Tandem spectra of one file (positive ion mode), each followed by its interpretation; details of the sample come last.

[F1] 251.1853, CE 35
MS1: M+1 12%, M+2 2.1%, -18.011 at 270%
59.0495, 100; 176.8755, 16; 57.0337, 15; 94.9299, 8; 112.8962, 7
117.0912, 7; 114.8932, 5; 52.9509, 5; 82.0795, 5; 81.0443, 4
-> Ion formula C12H27O5+; adduct and structure open. This ion alone may not settle the call. Estimated probability 0.95. Eluted at 844 s.

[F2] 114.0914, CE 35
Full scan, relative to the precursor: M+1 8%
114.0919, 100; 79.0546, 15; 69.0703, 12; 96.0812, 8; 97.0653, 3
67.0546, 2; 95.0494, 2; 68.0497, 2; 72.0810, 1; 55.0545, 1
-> Peaks explained: 97.0653 C6H9O+, 96.0812 C6H10N+, 79.0546 C6H7+, 69.0703 C5H9+. Ion formula C6H12NO+; adduct and structure open. Estimated probability 1.00. Eluted at 844 s.

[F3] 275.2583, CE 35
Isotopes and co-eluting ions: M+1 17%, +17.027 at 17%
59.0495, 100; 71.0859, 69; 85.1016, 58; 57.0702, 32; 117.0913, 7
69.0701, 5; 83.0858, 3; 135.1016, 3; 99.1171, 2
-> Main product ions: 85.1016 C6H13+, 71.0859 C5H11+, 59.0495 C3H7O+. C16H35O3+; most likely C16H34O3 as [M+H]+. No structure assigned. Estimated probability 0.99. Eluted at 846 s.
Structure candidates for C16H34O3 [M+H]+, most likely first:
1-(1-decoxypropan-2-yloxy)propan-2-ol, CCCCCCCCCCOCC(C)OCC(C)O: 0.11
CC(C)CCCC(C)CCOCC(C)OCC(C)O (in silico): 0.08
other: 0.81

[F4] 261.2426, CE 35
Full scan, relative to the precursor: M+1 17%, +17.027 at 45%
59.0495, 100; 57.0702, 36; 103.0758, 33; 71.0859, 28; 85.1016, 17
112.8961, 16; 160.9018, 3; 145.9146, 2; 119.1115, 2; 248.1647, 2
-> Peaks explained: 103.0758 C5H11O2+, 85.1016 C6H13+, 71.0859 C5H11+, 59.0495 C3H7O+, 57.0702 C4H9+. C15H33O3+; most likely C15H32O3 as [M+H]+. No structure assigned. Likely class: Organooxygen compounds. Estimated probability 0.97. Eluted at 846 s.
Structure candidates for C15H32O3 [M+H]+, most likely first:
1-[2-(2-methoxyethoxy)ethoxy]decane, CCCCCCCCCCOCCOCCOC: 0.45
other: 0.55

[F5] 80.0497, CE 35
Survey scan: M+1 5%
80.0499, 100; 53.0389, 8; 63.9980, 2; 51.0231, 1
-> Fragment formulas: 53.0389 C4H5+, 51.0231 C4H3+. Ion formula C5H6N+; adduct and structure open. Possibly formed in the source. Estimated probability 1.00. Eluted at 846 s.

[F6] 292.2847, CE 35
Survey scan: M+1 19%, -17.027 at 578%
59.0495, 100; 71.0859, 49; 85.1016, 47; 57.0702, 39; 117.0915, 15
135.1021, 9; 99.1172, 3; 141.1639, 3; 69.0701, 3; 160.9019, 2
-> Main product ions: 85.1016 C6H13+, 71.0859 C5H11+, 59.0495 C3H7O+. C16H38NO3+; most likely C16H34O3 as [M+NH4]+. No structure assigned. Estimated probability 0.95. Eluted at 847 s.

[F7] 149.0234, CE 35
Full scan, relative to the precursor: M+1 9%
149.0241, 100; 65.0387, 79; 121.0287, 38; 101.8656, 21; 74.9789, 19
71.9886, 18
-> Ion formula C8H5O3+; adduct and structure open. Estimated probability 1.00. Eluted at 847 s.

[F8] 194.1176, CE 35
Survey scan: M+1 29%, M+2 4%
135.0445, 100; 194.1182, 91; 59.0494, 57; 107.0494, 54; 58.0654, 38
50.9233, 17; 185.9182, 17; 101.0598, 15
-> Ion formula C11H16NO2+; adduct and structure open. Estimated probability 1.00. Eluted at 847 s.
Structure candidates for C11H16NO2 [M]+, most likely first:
(4-carboxyphenyl)methyl-trimethylazanium, C[N+](C)(C)Cc1ccc(C(=O)O)cc1: 0.33
other: 0.67

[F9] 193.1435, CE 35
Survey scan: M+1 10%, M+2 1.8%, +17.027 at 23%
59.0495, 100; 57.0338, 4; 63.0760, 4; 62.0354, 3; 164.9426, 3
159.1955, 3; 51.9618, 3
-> Ion formula C9H21O4+; adduct and structure open. Estimated probability 0.94. Eluted at 848 s.
Structure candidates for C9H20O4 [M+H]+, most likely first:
2-[2-(2-hydroxypropoxy)propoxy]propan-1-ol, CC(O)COC(C)COC(C)CO: 0.23
3-[3-(3-hydroxypropoxy)propoxy]propan-1-ol, OCCCOCCCOCCCO: 0.15
1-[2-(2-hydroxypropoxy)propoxy]propan-2-ol, CC(O)COCC(C)OCC(C)O: 0.04
CC(CO)OCCCOCCCO (in silico): 0.03
other: 0.55

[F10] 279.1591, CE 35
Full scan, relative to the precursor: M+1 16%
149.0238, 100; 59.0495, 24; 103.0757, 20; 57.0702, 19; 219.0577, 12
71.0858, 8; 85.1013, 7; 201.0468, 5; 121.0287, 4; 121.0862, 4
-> Fragments: 149.0238 C8H5O3+, 59.0495 C3H7O+. Ion formula C16H23O4+; adduct and structure open. Likely class: Benzene and substituted derivatives. Estimated probability 1.00. Eluted at 848 s.
Structure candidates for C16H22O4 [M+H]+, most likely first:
Dibutyl phthalate, CCCCOC(=O)c1ccccc1C(=O)OCCCC: 0.30
Octyl hydrogen phthalate, CCCCCCCCOC(=O)c1ccccc1C(=O)O: 0.06
Diisobutyl phthalate, CC(C)COC(=O)c1ccccc1C(=O)OCC(C)C: 0.06
other: 0.58

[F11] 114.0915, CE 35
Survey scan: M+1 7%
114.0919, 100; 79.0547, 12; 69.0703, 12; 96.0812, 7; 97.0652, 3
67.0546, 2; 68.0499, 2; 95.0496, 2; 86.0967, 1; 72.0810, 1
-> Fragments: 97.0652 C6H9O+, 96.0812 C6H10N+, 79.0547 C6H7+, 69.0703 C5H9+. Ion formula C6H12NO+; adduct and structure open. Estimated probability 1.00. Eluted at 850 s.

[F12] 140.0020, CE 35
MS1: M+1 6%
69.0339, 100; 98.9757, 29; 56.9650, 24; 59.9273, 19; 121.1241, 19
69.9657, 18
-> No annotation. Eluted at 850 s.

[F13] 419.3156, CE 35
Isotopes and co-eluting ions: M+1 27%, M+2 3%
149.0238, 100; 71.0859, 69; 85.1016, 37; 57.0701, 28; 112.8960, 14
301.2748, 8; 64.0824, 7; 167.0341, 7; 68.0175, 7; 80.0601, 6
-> Precursor ion composition C26H43O4+; no structure assigned. Eluted at 850 s.

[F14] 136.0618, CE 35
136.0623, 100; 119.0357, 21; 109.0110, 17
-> Ion formula C5H6N5+; adduct and structure open. Estimated probability 1.00. Eluted at 850 s.

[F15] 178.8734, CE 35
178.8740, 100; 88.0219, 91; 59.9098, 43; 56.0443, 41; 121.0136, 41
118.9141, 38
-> Unknown. Eluted at 851 s.

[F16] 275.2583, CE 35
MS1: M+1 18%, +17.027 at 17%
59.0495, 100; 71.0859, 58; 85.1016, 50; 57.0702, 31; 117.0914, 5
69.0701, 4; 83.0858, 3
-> Assigned ions: 117.0914 C6H13O2+, 85.1016 C6H13+, 71.0859 C5H11+, 69.0701 C5H9+, 59.0495 C3H7O+, 57.0702 C4H9+. C16H35O3+; most likely C16H34O3 as [M+H]+. No structure assigned. Estimated probability 0.99. Eluted at 851 s.
Structure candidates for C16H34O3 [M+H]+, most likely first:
1-(1-decoxypropan-2-yloxy)propan-2-ol, CCCCCCCCCCOCC(C)OCC(C)O: 0.11
CC(C)CCCC(C)CCOCC(C)OCC(C)O (in silico): 0.08
other: 0.81

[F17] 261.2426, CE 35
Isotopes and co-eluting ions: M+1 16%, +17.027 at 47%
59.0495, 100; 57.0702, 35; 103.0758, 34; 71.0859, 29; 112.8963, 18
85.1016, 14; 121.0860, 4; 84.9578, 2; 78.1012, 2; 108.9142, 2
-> C15H33O3+; most likely C15H32O3 as [M+H]+. No structure assigned. Estimated probability 0.97. Eluted at 852 s.
Structure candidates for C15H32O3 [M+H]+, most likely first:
1-[2-(2-methoxyethoxy)ethoxy]decane, CCCCCCCCCCOCCOCCOC: 0.45
other: 0.55

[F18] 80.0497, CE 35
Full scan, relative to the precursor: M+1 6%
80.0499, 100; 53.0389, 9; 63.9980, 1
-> Ion formula C5H6N+; adduct and structure open. Possibly formed in the source. Estimated probability 0.99. Eluted at 852 s.

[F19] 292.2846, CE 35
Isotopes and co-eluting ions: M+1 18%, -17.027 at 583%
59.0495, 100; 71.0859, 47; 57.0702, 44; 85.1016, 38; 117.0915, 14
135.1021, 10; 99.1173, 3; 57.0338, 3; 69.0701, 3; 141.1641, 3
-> C16H38NO3+; most likely C16H34O3 as [M+NH4]+. No structure assigned. Estimated probability 0.95. Eluted at 852 s.

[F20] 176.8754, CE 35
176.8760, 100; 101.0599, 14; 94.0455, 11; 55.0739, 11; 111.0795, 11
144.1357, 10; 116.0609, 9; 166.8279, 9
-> Unassigned. Eluted at 852 s.

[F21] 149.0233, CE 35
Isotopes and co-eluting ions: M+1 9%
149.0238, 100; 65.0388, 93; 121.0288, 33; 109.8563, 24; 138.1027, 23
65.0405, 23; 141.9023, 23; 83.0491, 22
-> Fragments: 121.0288 C7H5O2+, 65.0388 C5H5+. Ion formula C8H5O3+; adduct and structure open. Estimated probability 0.99. Eluted at 853 s.

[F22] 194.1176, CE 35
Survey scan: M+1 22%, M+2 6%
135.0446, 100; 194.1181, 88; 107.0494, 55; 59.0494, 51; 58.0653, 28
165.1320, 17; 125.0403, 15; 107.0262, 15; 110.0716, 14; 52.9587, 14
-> Ion formula C11H16NO2+; adduct and structure open. Estimated probability 1.00. Eluted at 853 s.
Structure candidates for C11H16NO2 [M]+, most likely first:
(4-carboxyphenyl)methyl-trimethylazanium, C[N+](C)(C)Cc1ccc(C(=O)O)cc1: 0.33
other: 0.67

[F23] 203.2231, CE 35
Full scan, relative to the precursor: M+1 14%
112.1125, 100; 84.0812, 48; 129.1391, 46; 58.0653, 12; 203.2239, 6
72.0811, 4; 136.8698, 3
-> Spermine, C10H26N4, [M+H]+, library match (level 2). SMILES NCCCNCCCCNCCCN. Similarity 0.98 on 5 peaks. Eluted at 854 s.

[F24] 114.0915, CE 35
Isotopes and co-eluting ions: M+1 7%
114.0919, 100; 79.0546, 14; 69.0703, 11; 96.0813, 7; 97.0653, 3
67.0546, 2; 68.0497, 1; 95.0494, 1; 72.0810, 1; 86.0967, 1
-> Ion formula C6H12NO+; adduct and structure open. Estimated probability 1.00. Eluted at 855 s.

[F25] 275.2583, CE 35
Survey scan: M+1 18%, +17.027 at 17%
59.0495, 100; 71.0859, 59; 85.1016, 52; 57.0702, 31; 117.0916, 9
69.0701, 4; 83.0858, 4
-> Fragment formulas: 85.1016 C6H13+, 71.0859 C5H11+, 59.0495 C3H7O+, 57.0702 C4H9+. C16H35O3+; most likely C16H34O3 as [M+H]+. No structure assigned. Estimated probability 0.99. Eluted at 857 s.
Structure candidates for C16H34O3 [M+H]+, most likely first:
1-(1-decoxypropan-2-yloxy)propan-2-ol, CCCCCCCCCCOCC(C)OCC(C)O: 0.11
CC(C)CCCC(C)CCOCC(C)OCC(C)O (in silico): 0.08
other: 0.81

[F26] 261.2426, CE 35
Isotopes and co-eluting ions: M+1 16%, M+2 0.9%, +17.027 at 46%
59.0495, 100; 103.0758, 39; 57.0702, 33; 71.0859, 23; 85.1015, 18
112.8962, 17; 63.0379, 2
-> C15H33O3+; most likely C15H32O3 as [M+H]+. No structure assigned. Likely class: Organooxygen compounds. Estimated probability 0.97. Eluted at 857 s.
Structure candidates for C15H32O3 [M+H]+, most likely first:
1-[2-(2-methoxyethoxy)ethoxy]decane, CCCCCCCCCCOCCOCCOC: 0.45
other: 0.55

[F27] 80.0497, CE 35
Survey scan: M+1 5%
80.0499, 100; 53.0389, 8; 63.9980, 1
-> Ion formula C5H6N+; adduct and structure open. Possibly formed in the source. Estimated probability 0.98. Eluted at 857 s.

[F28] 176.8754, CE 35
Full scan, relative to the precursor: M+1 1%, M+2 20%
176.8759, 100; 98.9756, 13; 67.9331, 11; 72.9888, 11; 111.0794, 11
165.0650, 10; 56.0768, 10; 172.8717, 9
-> No confident match or formula. Eluted at 857 s.

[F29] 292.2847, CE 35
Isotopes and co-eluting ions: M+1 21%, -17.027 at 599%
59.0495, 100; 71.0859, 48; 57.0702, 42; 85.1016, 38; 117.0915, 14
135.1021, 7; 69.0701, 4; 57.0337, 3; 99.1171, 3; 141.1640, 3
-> C16H38NO3+; most likely C16H34O3 as [M+NH4]+. No structure assigned. Estimated probability 0.95. Eluted at 857 s.

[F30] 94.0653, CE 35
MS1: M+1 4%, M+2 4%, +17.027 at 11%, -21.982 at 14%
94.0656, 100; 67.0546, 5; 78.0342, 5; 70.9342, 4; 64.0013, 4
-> C6H8N+; most likely C6H7N as [M+H]+. No structure assigned. Estimated probability 0.91. Eluted at 858 s.
Structure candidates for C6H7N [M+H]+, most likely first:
2-Methylpyridine, Cc1ccccn1: 0.41
3-Methylpyridine, Cc1cccnc1: 0.09
2-methyl-2H-pyridine, CC1C=C=CC=N1: 0.08
other: 0.42

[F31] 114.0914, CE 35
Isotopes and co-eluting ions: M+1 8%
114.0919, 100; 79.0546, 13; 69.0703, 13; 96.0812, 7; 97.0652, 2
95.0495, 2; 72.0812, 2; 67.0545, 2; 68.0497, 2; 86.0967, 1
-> Fragments: 79.0546 C6H7+, 69.0703 C5H9+. Ion formula C6H12NO+; adduct and structure open. Estimated probability 1.00. Eluted at 860 s.

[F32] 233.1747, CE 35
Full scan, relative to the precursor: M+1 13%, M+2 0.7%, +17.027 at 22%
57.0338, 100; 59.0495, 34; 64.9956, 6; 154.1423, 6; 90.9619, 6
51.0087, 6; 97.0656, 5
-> Ion formula C12H25O4+; adduct and structure open. Estimated probability 0.90. Eluted at 861 s.
Structure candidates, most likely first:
3-[3-(3-prop-2-enoxypropoxy)propoxy]propan-1-ol, C=CCOCCCOCCCOCCCO as [M+H]+: 0.08
Tetrapropylene glycol, CC(O)COC(C)COC(C)COC(C)CO as [M+H-H2O]+: 0.05
CC=COC(C)COCC(C)OCC(C)O as [M+H]+ (in silico): 0.03
other: 0.84

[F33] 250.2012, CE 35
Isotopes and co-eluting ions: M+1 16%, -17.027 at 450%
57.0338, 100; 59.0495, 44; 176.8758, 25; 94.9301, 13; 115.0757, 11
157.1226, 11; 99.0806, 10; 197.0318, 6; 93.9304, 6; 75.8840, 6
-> Ion formula C12H28NO4+; adduct and structure open. This ion alone may not settle the call. Estimated probability 0.98. Eluted at 861 s.

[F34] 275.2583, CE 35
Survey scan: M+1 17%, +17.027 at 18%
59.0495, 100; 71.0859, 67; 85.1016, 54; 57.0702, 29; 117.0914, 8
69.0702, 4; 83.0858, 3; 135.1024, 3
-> C16H35O3+; most likely C16H34O3 as [M+H]+. No structure assigned. Estimated probability 0.99. Eluted at 862 s.
Structure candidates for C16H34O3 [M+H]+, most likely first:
1-(1-decoxypropan-2-yloxy)propan-2-ol, CCCCCCCCCCOCC(C)OCC(C)O: 0.11
CC(C)CCCC(C)CCOCC(C)OCC(C)O (in silico): 0.08
other: 0.81

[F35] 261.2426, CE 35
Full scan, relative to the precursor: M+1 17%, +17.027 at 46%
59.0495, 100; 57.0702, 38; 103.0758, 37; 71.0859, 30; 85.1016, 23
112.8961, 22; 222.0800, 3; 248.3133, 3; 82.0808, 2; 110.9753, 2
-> C15H33O3+; most likely C15H32O3 as [M+H]+. No structure assigned. Estimated probability 0.97. Eluted at 862 s.
Structure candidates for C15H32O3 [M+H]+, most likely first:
1-[2-(2-methoxyethoxy)ethoxy]decane, CCCCCCCCCCOCCOCCOC: 0.45
other: 0.55

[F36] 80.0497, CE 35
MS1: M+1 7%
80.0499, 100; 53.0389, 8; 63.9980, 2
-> Ion formula C5H6N+; adduct and structure open. Estimated probability 1.00. Eluted at 862 s.

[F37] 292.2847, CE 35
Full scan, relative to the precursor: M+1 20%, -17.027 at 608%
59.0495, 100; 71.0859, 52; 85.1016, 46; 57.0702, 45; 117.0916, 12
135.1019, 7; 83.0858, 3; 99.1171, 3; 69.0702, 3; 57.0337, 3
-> Assigned ions: 71.0859 C5H11+, 59.0495 C3H7O+. C16H38NO3+; most likely C16H34O3 as [M+NH4]+. No structure assigned. Estimated probability 0.95. Eluted at 864 s.

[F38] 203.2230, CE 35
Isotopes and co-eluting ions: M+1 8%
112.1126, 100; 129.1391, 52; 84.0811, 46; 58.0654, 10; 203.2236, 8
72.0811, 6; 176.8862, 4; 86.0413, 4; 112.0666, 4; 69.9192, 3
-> C10H26N4, seen as [M+H]+. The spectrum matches Spermine, NCCCNCCCCNCCCN (MSI level 2). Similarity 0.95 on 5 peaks. Eluted at 865 s.

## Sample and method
Source: Vibrio cholerae
Acquired on: Thermo Fusion Orbitrap
Material: bacterial cells
Method: hilic pos
Strain: N16961 background
Genotype: wild type
Sample: sample source: Bacterial origin
Study: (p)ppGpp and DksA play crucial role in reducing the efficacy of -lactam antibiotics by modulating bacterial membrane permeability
